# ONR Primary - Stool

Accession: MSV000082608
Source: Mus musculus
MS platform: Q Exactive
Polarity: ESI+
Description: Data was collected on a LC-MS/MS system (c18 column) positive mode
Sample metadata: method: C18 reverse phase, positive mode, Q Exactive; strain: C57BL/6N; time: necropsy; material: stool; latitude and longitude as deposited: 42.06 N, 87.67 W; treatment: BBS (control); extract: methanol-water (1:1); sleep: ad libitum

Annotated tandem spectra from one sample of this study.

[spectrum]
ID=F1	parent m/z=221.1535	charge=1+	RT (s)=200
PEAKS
{67.055, 24} [C5H7+]
{79.055, 15} [C6H7+]
{81.070, 26} [C6H9+]
{91.054, 33} [C7H7+]
{93.070, 32} [C7H9+]
{95.086, 34} [C7H11+]
{105.070, 32} [C8H9+]
{107.086, 28} [C8H11+]
{109.101, 25} [C8H13+]
{119.086, 54} [C9H11+]
{123.080, 37} [C8H11O+ loss of C6H10O]
{137.096, 28} [C9H13O+ loss of C5H8O]
{147.080, 16} [C10H11O+ loss of C4H10O]
{161.133, 65} [C12H17+ loss of C2H4O2]
{175.148, 15} [C13H19+ loss of CH2O2]
{193.159, 35} [C13H21O+ loss of CO]
{203.143, 35} [C14H19O+ loss of H2O]
{221.153, 100} [precursor]
Interpretation: The ion is C14H21O2+.

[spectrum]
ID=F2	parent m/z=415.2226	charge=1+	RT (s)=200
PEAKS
{70.065, 7} [C4H8N+]
{72.081, 84} [C4H10N+]
{84.081, 17} [C5H10N+]
{86.097, 19} [C5H12N+]
{107.049, 30} [C7H7O+]
{137.060, 45} [C8H9O2+]
{149.059, 6} [C9H9O2+]
{179.070, 7} [C10H11O3+]
{219.150, 5} [C13H19N2O+]
{220.133, 100} [C13H18NO2+]
{221.135, 4}
{224.090, 8}
{237.159, 73} [C13H21N2O2+]
{250.144, 75} [C14H20NO3+]
{267.170, 63} [C14H23N2O3+]
{268.171, 4}
{328.137, 17}
{415.221, 21} [precursor]
Interpretation: C23H31N2O5+; most likely C23H30N2O5 as [M+H]+. No structure assigned. Likely class: Phenols.
Candidates for C23H30N2O5 [M+H]+, with the chance of each: 0.21 COc1cc(CCC(=O)NCCCCNC(=O)CCc2ccc(O)cc2)ccc1O (in silico) | 0.79 not listed

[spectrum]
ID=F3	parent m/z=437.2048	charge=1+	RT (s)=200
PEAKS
{84.081, 20} [C5H10N+]
{97.134, 3}
{103.917, 4}
{107.086, 4} [C8H11+]
{116.071, 4} [C5H10NO2+]
{119.085, 4} [C9H11+]
{137.024, 25} [C7H5O3+]
{139.039, 12} [C7H7O3+]
{163.039, 4} [C9H7O3+]
{199.075, 4} [C13H11O2+]
{215.071, 4}
{216.822, 3}
{239.070, 4} [C15H11O3+]
{255.066, 39} [C15H11O4+]
{262.155, 12} [C16H22O3+•]
{290.211, 19} [C18H28NO2+]
{308.223, 4}
{437.205, 100} [precursor]
Interpretation: C23H30N2NaO5+; most likely C23H30N2O5 as [M+Na]+. No structure assigned. Likely class: Phenols. This ion alone may not settle the call.

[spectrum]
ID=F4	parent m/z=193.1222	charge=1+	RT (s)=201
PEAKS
{67.054, 13} [C5H7+]
{79.054, 9} [C6H7+]
{81.070, 13} [C6H9+]
{91.054, 22} [C7H7+]
{93.070, 7} [C7H9+]
{95.049, 10} [C6H7O+ loss of C6H10O]
{97.065, 15} [C6H9O+ loss of C6H8O]
{105.070, 15} [C8H9+ loss of C4H8O2]
{109.065, 10} [C7H9O+ loss of C5H8O]
{119.085, 23} [C9H11+ loss of C3H6O2]
{129.070, 12} [C10H9+ loss of C2H8O2]
{131.085, 10} [C10H11+ loss of C2H6O2]
{133.101, 36} [C10H13+ loss of C2H4O2]
{147.117, 81} [C11H15+ loss of CH2O2]
{149.096, 22} [C10H13O+ loss of C2H4O]
{157.101, 61} [C12H13+ loss of 2 H2O]
{175.112, 100} [C12H15O+ loss of H2O]
{193.122, 88} [precursor]
Interpretation: The ion is C12H17O2+.

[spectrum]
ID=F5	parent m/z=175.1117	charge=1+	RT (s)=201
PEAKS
{55.018, 3} [C3H3O+]
{67.055, 6} [C5H7+]
{79.054, 4} [C6H7+ loss of C6H8O]
{81.070, 4} [C6H9+ loss of C6H6O]
{91.054, 11} [C7H7+ loss of C5H8O]
{97.065, 3} [C6H9O+ loss of C6H6]
{105.070, 8} [C8H9+ loss of C4H6O]
{119.085, 13} [C9H11+ loss of C3H4O]
{129.070, 10} [C10H9+ loss of C2H6O]
{131.085, 8} [C10H11+ loss of C2H4O]
{133.065, 2} [C9H9O+ loss of C3H6]
{133.101, 8} [C10H13+ loss of C2H2O]
{142.078, 3}
{147.080, 3} [C10H11O+ loss of C2H4]
{147.117, 13} [C11H15+ loss of CO]
{157.101, 34} [C12H13+ loss of H2O]
{158.104, 2}
{175.112, 100} [precursor]
Interpretation: The ion is C12H15O+. May be an in-source fragment.
